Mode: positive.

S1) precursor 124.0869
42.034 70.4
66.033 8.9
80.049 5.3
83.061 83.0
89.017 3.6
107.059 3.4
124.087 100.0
Composition C6H10N3+; not identified further. Estimated probability 1.00. Observed at 113.1 min.
Fragment ions: 42.034 C2H4N+ (loss of C4H6N2) | 66.033 C4H4N+ (loss of C2H6N2) | 80.049 C5H6N+ (loss of CH4N2) | 83.061 C4H7N2+ (loss of C2H3N) | 124.087 C6H10N3+ (precursor)

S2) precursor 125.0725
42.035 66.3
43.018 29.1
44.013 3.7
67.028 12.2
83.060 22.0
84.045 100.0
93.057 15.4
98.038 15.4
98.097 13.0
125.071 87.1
Composition C6H9N2O+; not identified further. Estimated probability 0.91. Observed at 113.2 min.
Fragment ions: 42.035 C2H4N+ (loss of C4H5NO) | 43.018 C2H3O+ (loss of C4H6N2) | 83.060 C4H7N2+ (loss of C2H2O) | 84.045 C4H6NO+ (loss of C2H3N) | 125.071 C6H9N2O+ (precursor)

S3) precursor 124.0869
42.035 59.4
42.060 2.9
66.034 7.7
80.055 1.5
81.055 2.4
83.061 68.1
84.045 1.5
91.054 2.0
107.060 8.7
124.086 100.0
Composition C6H10N3+; not identified further. Estimated probability 1.00. Observed at 113.2 min.
Fragment ions: 42.035 C2H4N+ (loss of C4H6N2) | 66.034 C4H4N+ (loss of C2H6N2) | 83.061 C4H7N2+ (loss of C2H3N) | 107.060 C6H7N2+ (loss of NH3) | 124.086 C6H10N3+ (precursor)

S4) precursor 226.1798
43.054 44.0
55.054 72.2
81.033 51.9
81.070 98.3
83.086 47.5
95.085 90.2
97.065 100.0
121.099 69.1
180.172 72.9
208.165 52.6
Composition C13H24NO2+; not identified further. Estimated probability 0.99. Observed at 113.2 min.
Fragment ions: 43.054 C3H7+ | 55.054 C4H7+ | 81.033 C5H5O+ | 81.070 C6H9+ | 83.086 C6H11+ | 95.085 C7H11+ | 97.065 C6H9O+

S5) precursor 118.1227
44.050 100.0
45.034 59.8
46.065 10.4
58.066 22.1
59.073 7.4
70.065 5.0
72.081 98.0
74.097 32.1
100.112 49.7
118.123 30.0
Level 2: N,N-Diethylethanolamine | C6H15NO | [M+H]+ | C(C)N(CC)CCO. Belongs to Organonitrogen compounds. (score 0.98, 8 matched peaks). Observed at 113.3 min.
Fragment ions: 44.050 C2H6N+ (loss of C4H10O) | 45.034 C2H5O+ (loss of C4H11N) | 46.065 C2H8N+ (loss of C4H8O) | 58.066 C3H8N+ (loss of C3H8O) | 70.065 C4H8N+ (loss of C2H8O) | 72.081 C4H10N+ (loss of C2H6O) | 74.097 C4H12N+ (loss of C2H4O) | 100.112 C6H14N+ (loss of H2O) | 118.123 C6H16NO+ (precursor)

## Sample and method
Sample origin: Homo sapiens
MS platform: 6545 Q-TOF LC/MS
Sample metadata: dose: 12 uL injection
Project: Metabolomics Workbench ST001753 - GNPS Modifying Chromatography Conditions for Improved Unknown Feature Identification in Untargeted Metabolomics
